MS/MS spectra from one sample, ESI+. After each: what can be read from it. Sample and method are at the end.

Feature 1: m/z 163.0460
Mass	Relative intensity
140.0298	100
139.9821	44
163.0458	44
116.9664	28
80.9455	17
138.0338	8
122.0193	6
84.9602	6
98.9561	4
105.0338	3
No annotation. RT = 230 s

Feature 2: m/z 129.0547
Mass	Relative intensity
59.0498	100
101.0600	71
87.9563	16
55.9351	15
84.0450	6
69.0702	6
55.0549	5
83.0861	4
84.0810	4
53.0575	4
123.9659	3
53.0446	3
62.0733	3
Ion formula C6H9O3+; adduct and structure open. (p = 1.00). RT = 170 s.
Structure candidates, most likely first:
- adipic acid, O=C(O)CCCCC(=O)O as [M+H-H2O]+ 0.16
- 2-Methylglutaric acid, CC(CCC(=O)O)C(=O)O as [M+H-H2O]+ 0.09
- 3,3-dimethyloxolane-2,5-dione, CC1(C)CC(=O)OC1=O as [M+H]+ 0.04
- Monomethyl glutaric acid, COC(=O)CCCC(=O)O as [M+H-H2O]+ 0.03
- something else 0.68
Peaks:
- 55.0549 C4H7+ loss of C2H2O3
- 59.0498 C3H7O+ loss of C3H2O2
- 101.0600 C5H9O2+ loss of CO

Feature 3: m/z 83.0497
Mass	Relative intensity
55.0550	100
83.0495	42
Ion formula C5H7O+; adduct and structure open. (p = 1.00). RT = 10 s.
Peaks:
- 55.0550 C4H7+ loss of CO
- 83.0495 C5H7O+ precursor

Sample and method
MS platform: Q Exactive Plus
Preparation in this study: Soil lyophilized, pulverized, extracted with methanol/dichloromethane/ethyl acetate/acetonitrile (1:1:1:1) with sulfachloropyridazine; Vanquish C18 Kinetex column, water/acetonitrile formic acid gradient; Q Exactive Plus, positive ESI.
Run details: material: backyard soil; state: OK; method: C18 reverse phase, positive mode, Q Exactive Plus; extract: methanol/dichloromethane/ethyl acetate/acetonitrile 1:1:1:1; setting: city: Norman
Project: Universtiy of Oklahoma USA soils 2019
